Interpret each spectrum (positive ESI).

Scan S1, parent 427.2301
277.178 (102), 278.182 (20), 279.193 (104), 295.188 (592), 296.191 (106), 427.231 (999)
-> Likely formula C20H36O8 ([M+Na]+, ion C20H36NaO8+). (p = 0.97). Retention time: 3.7 min.
Fragment ions: 277.178: C15H26NaO3+; 279.193: C15H28NaO3+; 295.188: C15H28NaO4+; 427.231: C20H36NaO8+ precursor

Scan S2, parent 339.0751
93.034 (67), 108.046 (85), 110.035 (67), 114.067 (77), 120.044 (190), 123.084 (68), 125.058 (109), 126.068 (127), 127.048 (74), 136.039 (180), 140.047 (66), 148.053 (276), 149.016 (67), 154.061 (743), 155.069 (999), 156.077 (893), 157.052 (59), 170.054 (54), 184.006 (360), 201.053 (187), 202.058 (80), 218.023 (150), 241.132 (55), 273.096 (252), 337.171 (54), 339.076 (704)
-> Likely formula C13H14N4O5S ([M+H]+, ion C13H15N4O5S+). Class: Benzene and substituted derivatives. (p = 0.99). Retention time: 3.9 min.
Fragment ions: 93.034: C6H5O+; 108.046: C6H6NO+; 110.035: C4H4N3O+; 114.067: C4H8N3O+; 140.047: C5H6N3O2+; 154.061: C6H8N3O2+; 156.077: C6H10N3O2+; 157.052: C8H5N4+; 184.006: C7H6NO3S+; 201.053: C7H9N2O5+; 218.023: C6H8N3O4S+; 339.076: C13H15N4O5S+ precursor
Candidates for C13H14N4O5S [M+H]+, with the chance of each: COc1cc(NS(=O)(=O)c2ccc(NC=O)cc2)nc(OC)n1, p=0.49; COc1cc(OC)nc(NS(=O)(=O)c2ccc(NC=O)cc2)n1 (in silico), p=0.06; none of these, p=0.45

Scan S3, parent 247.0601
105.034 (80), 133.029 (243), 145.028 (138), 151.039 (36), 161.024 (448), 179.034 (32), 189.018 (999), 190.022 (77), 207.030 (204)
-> Likely formula C13H10O5 ([M+H]+, ion C13H11O5+). (p = 0.87). Retention time: 4.2 min.
Fragment ions: 105.034: C7H5O+; 133.029: C8H5O2+; 145.028: C9H5O2+; 161.024: C9H5O3+ (C4H6O2 lost); 207.030: C10H7O5+ (C3H4 lost)

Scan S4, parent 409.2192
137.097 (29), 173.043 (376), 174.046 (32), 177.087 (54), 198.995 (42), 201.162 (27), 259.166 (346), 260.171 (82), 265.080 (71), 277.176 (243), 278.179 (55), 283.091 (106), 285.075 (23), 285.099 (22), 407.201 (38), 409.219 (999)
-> Likely formula C20H34O7 ([M+Na]+, ion C20H34NaO7+). (p = 0.93). Retention time: 4.3 min.
Fragment ions: 137.097: C9H13O+; 173.043: C5H10NaO5+; 259.166: C15H24NaO2+; 277.176: C15H26NaO3+; 409.219: C20H34NaO7+ precursor

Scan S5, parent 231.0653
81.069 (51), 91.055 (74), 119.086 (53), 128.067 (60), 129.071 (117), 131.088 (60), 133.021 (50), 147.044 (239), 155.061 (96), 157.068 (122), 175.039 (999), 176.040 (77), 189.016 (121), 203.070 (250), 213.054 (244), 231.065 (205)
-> Ion formula C13H11O4+; adduct and structure open. (p = 0.97). Retention time: 4.4 min.
Fragment ions: 91.055: C7H7+; 129.071: C10H9+; 147.044: C9H7O2+ (C4H4O2 lost); 175.039: C10H7O3+ (C3H4O lost); 203.070: C12H11O3+ (CO lost); 231.065: C13H11O4+ precursor
Candidates for C13H10O4 [M+H]+, with the chance of each: (1,4-dioxonaphthalen-2-yl) propanoate, CCC(=O)OC1=CC(=O)c2ccccc2C1=O, p=0.04; (5,8-dioxonaphthalen-1-yl) propanoate, CCC(=O)Oc1cccc2c1C(=O)C=CC2=O, p=0.04; 5-methoxy-2-prop-1-ynoxyindene-1,3-dione, CC#COC1C(=O)c2ccc(OC)cc2C1=O, p=0.03; none of these, p=0.89

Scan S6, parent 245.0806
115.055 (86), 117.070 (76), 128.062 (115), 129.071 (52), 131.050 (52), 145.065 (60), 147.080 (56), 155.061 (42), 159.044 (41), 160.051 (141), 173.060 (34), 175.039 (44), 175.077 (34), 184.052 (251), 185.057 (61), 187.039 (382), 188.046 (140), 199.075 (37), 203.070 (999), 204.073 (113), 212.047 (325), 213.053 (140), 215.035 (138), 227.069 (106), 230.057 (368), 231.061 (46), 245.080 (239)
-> Ion formula C14H13O4+; adduct and structure open. (p = 1.00). Retention time: 4.4 min.
Fragment ions: 115.055: C9H7+; 117.070: C9H9+; 129.071: C10H9+; 131.050: C9H7O+; 145.065: C10H9O+; 147.080: C10H11O+ (C4H2O3 lost); 159.044: C10H7O2+ (C4H6O2 lost); 175.039: C10H7O3+ (C4H6O lost); 187.039: C11H7O3+ (C3H6O lost); 203.070: C12H11O3+ (C2H2O lost); 215.035: C12H7O4+ (C2H6 lost); 227.069: C14H11O3+ (H2O lost); 245.080: C14H13O4+ precursor

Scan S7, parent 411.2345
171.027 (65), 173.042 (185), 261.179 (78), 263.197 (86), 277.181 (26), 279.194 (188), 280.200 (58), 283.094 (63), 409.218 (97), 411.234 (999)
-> Likely formula C20H36O7 ([M+Na]+, ion C20H36NaO7+). (p = 0.95). Retention time: 4.4 min.
Fragment ions: 171.027: C5H8NaO5+; 173.042: C5H10NaO5+; 263.197: C15H28NaO2+; 277.181: C17H25O3+; 279.194: C15H28NaO3+; 411.234: C20H36NaO7+ precursor

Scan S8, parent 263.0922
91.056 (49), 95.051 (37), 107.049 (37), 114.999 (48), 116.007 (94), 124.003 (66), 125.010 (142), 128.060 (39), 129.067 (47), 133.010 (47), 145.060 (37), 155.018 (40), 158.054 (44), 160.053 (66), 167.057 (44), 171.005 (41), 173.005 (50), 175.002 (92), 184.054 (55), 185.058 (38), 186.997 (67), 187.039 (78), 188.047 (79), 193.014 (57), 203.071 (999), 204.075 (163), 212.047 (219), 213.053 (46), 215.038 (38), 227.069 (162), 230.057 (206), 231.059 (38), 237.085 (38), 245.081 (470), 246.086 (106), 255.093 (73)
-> Likely formula C14H14O5 ([M+H]+, ion C14H15O5+). (p = 0.90). Retention time: 4.5 min.
Fragment ions: 187.039: C11H7O3+ (C3H8O2 lost); 193.014: C9H5O5+ (C5H10 lost); 203.071: C12H11O3+ (C2H4O2 lost); 245.081: C14H13O4+ (H2O lost)
Candidates for C14H14O5 [M+H]+, with the chance of each: Khellactone, CC1(C)Oc2ccc3ccc(=O)oc3c2C(O)C1O, p=0.38; none of these, p=0.62

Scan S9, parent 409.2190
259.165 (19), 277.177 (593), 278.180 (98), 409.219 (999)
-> Likely formula C20H34O7 ([M+Na]+, ion C20H34NaO7+). (p = 0.97). Retention time: 4.7 min.
Fragment ions: 277.177: C15H26NaO3+; 409.219: C20H34NaO7+ precursor

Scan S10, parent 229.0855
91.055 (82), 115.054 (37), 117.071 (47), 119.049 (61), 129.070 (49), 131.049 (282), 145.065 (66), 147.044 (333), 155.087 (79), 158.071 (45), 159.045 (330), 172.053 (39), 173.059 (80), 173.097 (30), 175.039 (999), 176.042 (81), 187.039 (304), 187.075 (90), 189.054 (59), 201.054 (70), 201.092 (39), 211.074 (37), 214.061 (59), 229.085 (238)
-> Likely formula C14H12O3 ([M+H]+, ion C14H13O3+). (p = 0.95). Retention time: 5.6 min.
Fragment ions: 91.055: C7H7+; 117.071: C9H9+; 119.049: C8H7O+; 129.070: C10H9+; 131.049: C9H7O+ (C5H6O2 lost); 145.065: C10H9O+ (C4H4O2 lost); 147.044: C9H7O2+ (C5H6O lost); 159.045: C10H7O2+ (C4H6O lost); 173.059: C11H9O2+ (C3H4O lost); 175.039: C10H7O3+ (C4H6 lost); 187.039: C11H7O3+ (C3H6 lost); 187.075: C12H11O2+ (C2H2O lost); 189.054: C11H9O3+ (C3H4 lost); 201.054: C12H9O3+ (C2H4 lost); 229.085: C14H13O3+ precursor
Candidates for C14H12O3 [M+H]+, with the chance of each: Seselin, CC1(C)C=Cc2c(ccc3ccc(=O)oc23)O1, p=0.19; Xanthyletin, CC1(C)C=Cc2cc3ccc(=O)oc3cc2O1, p=0.11; none of these, p=0.70

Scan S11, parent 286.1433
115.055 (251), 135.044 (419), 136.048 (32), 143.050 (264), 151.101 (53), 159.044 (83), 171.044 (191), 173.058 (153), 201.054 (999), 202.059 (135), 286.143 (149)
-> Neutral formula C17H19NO3 ([M+H]+); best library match Piperine, SMILES C1CCCN(C(=O)C=CC=Cc2ccc3c(c2)OCO3)C1. (Alkaloids and derivatives). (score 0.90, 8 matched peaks). Retention time: 5.6 min.
Fragment ions: 115.055: C9H7+; 135.044: C8H7O2+; 143.050: C10H7O+; 159.044: C10H7O2+; 171.044: C11H7O2+; 201.054: C12H9O3+ from *C(=O)C=CC=Cc1ccc2c(c1)OCO2; 286.143: C17H20NO3+ precursor

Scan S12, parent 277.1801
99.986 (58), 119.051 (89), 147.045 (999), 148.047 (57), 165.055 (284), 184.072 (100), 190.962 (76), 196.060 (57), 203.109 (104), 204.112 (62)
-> Likely formula C17H24O3 ([M+H]+, ion C17H25O3+). Class: Cinnamic acids and derivatives. (p = 0.98). Retention time: 6.3 min.
Fragment ions: 147.045: C9H7O2+; 165.055: C9H9O3+; 203.109: C13H15O2+ (C4H10O lost)
Candidates for C17H24O3 [M+H]+, with the chance of each: 3,5-Di-tert-butyl-4-hydroxycinnamic acid, (E)-, CC(C)(C)c1cc(C=CC(=O)O)cc(C(C)(C)C)c1O, p=0.48; butyl 3-(4-butoxyphenyl)prop-2-enoate, CCCCOC(=O)C=Cc1ccc(OCCCC)cc1, p=0.06; none of these, p=0.46

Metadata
Source given for the study: food metagenome
Mass spectrometer: maXis
Preparation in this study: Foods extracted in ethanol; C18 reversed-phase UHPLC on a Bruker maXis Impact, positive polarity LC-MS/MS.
Dose: 10x dilution
Method: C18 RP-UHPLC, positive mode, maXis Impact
Material: food
Extract: ethanol
Data set: FOOD Project - Plate 1
Accession: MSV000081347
